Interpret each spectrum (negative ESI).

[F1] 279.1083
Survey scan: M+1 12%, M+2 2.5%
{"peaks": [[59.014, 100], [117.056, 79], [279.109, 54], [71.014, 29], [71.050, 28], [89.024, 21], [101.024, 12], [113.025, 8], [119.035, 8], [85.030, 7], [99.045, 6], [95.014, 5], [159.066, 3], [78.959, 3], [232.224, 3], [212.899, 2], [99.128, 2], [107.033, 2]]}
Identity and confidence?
Ion C11H19O8-, likely [M-H]- of C11H20O8; structure open. Class: Fatty Acyls. Confidence 0.99. tR 3.6 min. Energy setting: 60.

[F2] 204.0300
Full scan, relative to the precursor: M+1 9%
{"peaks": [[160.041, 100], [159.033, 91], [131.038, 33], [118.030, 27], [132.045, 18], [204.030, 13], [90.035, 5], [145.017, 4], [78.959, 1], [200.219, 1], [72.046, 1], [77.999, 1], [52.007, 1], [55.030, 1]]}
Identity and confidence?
Ion C10H6NO4-, likely [M-H]- of C10H7NO4; structure open. Confidence 0.94. tR 3.5 min. Energy setting: 60.

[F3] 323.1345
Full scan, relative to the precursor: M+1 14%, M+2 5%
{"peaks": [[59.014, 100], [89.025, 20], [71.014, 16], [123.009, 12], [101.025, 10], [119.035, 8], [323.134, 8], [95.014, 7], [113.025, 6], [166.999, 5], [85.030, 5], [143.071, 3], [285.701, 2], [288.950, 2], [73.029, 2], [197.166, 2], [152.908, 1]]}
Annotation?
Ion formula C13H23O9-; adduct and structure open. Confidence 1.00. tR 3.3 min. Energy setting: 60.

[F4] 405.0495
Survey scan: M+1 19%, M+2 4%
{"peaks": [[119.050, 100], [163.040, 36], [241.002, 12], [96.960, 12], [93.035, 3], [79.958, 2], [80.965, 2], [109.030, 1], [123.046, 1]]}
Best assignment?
Ion C15H17O11S-, likely [M-H]- of C15H18O11S; structure open. Confidence 0.99. tR 3.4 min. Energy setting: 60.
Possible structures for C15H18O11S [M-H]- (probability): 6% O=C(O)C=Cc1ccc(OC2OC(CO)C(O)C(O)C2OS(=O)(=O)O)cc1 (in silico); 6% O=C(O)C=Cc1ccccc1OC1OC(CO)C(O)C(O)C1OS(=O)(=O)O (in silico); 5% O=C(C=Cc1ccc(O)cc1)OC1OC(CO)C(O)C(O)C1OS(=O)(=O)O; 83% other

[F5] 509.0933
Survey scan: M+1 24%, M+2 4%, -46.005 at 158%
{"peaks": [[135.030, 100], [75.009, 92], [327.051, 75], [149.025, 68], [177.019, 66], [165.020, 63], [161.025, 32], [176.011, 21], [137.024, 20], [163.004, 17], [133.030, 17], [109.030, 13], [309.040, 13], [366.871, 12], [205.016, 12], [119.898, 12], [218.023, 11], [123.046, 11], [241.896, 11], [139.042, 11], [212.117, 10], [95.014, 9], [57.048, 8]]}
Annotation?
Best ion formula, uncertain: C22H21O14-. Confidence 0.83. tR 3.6 min. Energy setting: 60.

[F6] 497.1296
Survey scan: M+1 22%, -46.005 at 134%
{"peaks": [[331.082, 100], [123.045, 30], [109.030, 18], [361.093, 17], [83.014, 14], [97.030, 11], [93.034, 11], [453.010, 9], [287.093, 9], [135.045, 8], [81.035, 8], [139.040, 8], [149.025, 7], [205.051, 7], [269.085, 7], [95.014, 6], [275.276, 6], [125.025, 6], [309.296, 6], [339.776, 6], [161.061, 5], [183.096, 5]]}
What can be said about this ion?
Ion formula C22H25O13-; adduct and structure open. Confidence 1.00. tR 3.4 min. Energy setting: 60.

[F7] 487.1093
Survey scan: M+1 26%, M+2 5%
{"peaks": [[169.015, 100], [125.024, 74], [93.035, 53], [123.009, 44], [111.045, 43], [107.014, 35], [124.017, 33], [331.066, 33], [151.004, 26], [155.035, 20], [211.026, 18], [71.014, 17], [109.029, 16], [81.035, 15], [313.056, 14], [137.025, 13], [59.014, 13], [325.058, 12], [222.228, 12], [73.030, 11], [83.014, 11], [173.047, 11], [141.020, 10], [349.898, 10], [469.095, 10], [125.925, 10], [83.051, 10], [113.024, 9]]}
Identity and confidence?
Ion formula C20H23O14-; adduct and structure open. Confidence 0.99. tR 3.3 min. Energy setting: 60.

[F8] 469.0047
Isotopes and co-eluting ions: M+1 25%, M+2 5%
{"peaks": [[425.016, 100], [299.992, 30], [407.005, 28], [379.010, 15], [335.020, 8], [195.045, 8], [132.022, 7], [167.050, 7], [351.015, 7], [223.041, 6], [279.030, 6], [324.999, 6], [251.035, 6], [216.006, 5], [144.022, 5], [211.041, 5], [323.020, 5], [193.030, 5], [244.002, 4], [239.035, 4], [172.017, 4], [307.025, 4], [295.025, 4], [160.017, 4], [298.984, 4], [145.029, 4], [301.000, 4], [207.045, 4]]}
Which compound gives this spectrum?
Ion C21H9O13-, likely [M-H]- of C21H10O13; structure open. Class: Tannins. Confidence 0.96. tR 3.3 min. Energy setting: 60.
Possible structures for C21H10O13 [M-H]- (probability): 44% Flavogallonic acid, O=C(O)c1cc(O)c(O)c(O)c1-c1c(O)c(O)c2oc(=O)c3cc(O)c(O)c4oc(=O)c1c2c43; 8% Valoneic acid dilactone, O=C(O)c1cc(O)c(O)c(O)c1Oc1cc2c(=O)oc3c(O)c(O)cc4c(=O)oc(c1O)c2c34; 48% other

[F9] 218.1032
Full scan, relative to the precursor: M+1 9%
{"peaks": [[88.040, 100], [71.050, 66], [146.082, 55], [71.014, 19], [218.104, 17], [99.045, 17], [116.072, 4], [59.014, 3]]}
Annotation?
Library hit: pantothenic acid; C9H17NO5; [M-H]-; CC(C)(CO)C(O)C(=O)NCCC(=O)O. Class: Organooxygen compounds. tR 3.4 min. Energy setting: 60.

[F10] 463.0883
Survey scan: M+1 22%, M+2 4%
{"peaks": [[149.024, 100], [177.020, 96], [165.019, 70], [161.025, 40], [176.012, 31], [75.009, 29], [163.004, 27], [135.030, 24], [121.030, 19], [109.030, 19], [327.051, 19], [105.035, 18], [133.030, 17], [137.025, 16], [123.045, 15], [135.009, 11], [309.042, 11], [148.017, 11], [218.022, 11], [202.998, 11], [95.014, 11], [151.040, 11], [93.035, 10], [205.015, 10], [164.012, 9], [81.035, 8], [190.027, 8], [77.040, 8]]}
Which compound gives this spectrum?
Ion formula C21H19O12-; adduct and structure open. Possibly formed in the source. Confidence 0.93. tR 3.4 min. Energy setting: 60.

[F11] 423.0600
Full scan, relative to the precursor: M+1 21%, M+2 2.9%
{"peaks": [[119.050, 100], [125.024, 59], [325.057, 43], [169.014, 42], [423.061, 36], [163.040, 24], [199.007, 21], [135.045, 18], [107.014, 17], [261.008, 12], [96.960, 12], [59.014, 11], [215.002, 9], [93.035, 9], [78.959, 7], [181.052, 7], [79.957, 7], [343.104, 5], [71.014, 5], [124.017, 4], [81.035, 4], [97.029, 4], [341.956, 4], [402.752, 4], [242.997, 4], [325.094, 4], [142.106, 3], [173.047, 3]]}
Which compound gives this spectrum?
Ion C15H19O12S-, likely [M-H]- of C15H20O12S; structure open. Confidence 0.91. tR 3.3 min. Energy setting: 60.
Possible structures for C15H20O12S [M-H]- (probability): 10% O=C(O)C(Cc1ccc(OS(=O)(=O)O)cc1)OC1OC(CO)C(O)C(O)C1O (in silico); 6% O=C(OC1OC(CO)C(O)C(O)C1O)C(O)Cc1ccc(OS(=O)(=O)O)cc1 (in silico); 84% other

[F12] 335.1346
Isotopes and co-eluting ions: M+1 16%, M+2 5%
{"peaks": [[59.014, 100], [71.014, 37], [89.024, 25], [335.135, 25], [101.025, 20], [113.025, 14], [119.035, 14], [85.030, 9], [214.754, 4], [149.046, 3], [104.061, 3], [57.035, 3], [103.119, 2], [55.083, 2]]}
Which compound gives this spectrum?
Ion C14H23O9-, likely [M-H]- of C14H24O9; structure open. Confidence 0.98. tR 3.3 min. Energy setting: 60.

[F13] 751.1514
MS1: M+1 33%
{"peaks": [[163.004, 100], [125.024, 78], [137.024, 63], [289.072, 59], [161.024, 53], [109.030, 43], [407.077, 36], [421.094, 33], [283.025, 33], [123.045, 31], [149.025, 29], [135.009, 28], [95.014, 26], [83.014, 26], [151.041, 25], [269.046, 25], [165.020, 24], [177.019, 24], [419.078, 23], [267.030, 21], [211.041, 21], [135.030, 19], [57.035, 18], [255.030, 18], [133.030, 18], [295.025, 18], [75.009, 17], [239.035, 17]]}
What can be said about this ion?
Ion formula C36H31O18-; adduct and structure open. Class: Flavonoids. Confidence 0.93. tR 3.3 min. Energy setting: 60.

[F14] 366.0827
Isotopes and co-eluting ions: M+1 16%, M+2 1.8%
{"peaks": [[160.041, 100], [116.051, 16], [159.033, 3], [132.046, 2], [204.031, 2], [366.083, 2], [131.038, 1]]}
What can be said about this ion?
Ion C16H16NO9-, likely [M-H]- of C16H17NO9; structure open. Confidence 0.99. tR 3.5 min. Energy setting: 60.
Possible structures for C16H17NO9 [M-H]- (probability): 35% Xanthurenate-8-O-glucoside, O=C(O)c1cc(O)c2cccc(OC3OC(CO)C(O)C(O)C3O)c2n1; 16% Zeanoside B, O=C(O)c1cc(=O)[nH]c2c(OC3OC(CO)C(O)C(O)C3O)cccc12; 3% O=C(O)c1cc(OC2OC(CO)C(O)C(O)C2O)nc2c(O)cccc12 (in silico); 46% other

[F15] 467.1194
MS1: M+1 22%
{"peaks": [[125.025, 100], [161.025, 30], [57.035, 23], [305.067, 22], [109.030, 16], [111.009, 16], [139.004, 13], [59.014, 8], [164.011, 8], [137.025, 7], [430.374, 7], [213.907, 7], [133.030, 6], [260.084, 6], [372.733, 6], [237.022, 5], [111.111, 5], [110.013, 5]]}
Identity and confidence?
Ion C21H23O12-, likely [M-H]- of C21H24O12; structure open. Confidence 0.98. tR 3.5 min. Energy setting: 60.
Possible structures for C21H24O12 [M-H]- (probability): 10% OCC1OC(Oc2c(O)cc(O)c3c2OC(c2ccc(O)c(O)c2)C(O)C3)C(O)C(O)C1O; 5% OCC1OC(Oc2c(O)cc3c(c2O)CC(O)C(c2ccc(O)c(O)c2)O3)C(O)C(O)C1O; 85% other

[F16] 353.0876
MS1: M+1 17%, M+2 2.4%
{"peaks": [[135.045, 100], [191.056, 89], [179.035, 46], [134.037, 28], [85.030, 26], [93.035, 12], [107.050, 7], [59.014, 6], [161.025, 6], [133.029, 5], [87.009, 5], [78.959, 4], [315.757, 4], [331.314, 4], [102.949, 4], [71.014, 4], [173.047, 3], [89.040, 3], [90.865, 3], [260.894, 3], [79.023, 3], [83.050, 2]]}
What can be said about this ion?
Chlorogenic Acid, C16H18O9, [M-H]-, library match (level 2). SMILES O=C(C=Cc1ccc(O)c(O)c1)OC1CC(O)(C(=O)O)CC(O)C1O. Class: Organooxygen compounds. tR 3.5 min. Energy setting: 60.

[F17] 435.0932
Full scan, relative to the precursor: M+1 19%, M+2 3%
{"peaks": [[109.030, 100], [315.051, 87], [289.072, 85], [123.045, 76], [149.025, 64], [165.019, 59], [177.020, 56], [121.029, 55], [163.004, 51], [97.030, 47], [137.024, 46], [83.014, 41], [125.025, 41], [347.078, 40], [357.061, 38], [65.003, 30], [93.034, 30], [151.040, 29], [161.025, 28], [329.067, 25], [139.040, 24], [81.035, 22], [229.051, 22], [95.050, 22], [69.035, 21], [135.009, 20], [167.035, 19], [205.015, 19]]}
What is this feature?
Ion C20H19O11-, likely [M-H]- of C20H20O11; structure open. Class: Flavonoids. Confidence 0.99. tR 3.4 min. Energy setting: 60.

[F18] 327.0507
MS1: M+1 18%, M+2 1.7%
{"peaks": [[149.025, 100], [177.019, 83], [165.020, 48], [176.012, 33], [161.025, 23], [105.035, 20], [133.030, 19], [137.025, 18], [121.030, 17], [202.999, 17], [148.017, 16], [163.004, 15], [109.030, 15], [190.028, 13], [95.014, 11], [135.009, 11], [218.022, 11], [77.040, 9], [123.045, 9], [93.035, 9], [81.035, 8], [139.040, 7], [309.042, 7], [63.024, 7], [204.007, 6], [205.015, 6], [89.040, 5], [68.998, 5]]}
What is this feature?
Ion formula C17H11O7-; adduct and structure open. Confidence 1.00. tR 3.4 min. Energy setting: 60.

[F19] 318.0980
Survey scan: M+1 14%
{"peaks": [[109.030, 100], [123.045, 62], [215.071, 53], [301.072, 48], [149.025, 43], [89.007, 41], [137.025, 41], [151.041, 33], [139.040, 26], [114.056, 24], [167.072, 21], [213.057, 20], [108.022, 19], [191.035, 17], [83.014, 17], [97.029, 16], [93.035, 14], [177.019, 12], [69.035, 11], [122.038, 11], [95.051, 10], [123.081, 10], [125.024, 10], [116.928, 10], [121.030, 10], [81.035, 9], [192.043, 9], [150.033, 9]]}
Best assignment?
Ion C16H16NO6-, likely [M-H]- of C16H17NO6; structure open. Confidence 0.84. tR 3.3 min. Energy setting: 60.

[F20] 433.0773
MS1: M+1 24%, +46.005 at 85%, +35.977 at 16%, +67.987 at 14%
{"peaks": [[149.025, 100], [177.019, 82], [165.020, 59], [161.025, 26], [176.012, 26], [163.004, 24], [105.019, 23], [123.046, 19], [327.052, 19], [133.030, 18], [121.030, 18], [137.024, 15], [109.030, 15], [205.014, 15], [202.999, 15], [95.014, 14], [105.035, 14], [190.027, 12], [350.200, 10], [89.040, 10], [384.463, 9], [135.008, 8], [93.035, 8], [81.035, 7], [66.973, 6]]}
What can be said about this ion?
Ion C20H17O11-, likely [M-H]- of C20H18O11; structure open. Confidence 0.95. tR 3.7 min. Energy setting: 60.

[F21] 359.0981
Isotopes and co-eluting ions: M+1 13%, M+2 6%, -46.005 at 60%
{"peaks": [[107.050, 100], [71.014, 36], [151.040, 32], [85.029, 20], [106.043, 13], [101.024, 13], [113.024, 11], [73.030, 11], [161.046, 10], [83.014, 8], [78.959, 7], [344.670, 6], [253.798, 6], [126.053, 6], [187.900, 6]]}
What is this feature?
Ion formula C15H19O10-; adduct and structure open. Confidence 1.00. tR 3.6 min. Energy setting: 60.

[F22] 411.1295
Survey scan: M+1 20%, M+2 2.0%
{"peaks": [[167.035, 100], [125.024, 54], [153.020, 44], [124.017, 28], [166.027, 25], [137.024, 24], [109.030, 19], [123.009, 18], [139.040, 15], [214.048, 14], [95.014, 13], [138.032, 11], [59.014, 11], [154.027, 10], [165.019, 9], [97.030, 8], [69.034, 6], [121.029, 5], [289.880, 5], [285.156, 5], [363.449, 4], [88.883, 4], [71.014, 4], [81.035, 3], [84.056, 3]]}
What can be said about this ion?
Ion formula C19H23O10-; adduct and structure open. Confidence 0.94. tR 3.5 min. Energy setting: 60.

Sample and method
Organism: Quercus ilex
Instrument: Thermo Q Exactive Orbitrap
Time: day 12
Treatment: control (watered, not inoculated)
Method: negative mode
Material: leaf
Sample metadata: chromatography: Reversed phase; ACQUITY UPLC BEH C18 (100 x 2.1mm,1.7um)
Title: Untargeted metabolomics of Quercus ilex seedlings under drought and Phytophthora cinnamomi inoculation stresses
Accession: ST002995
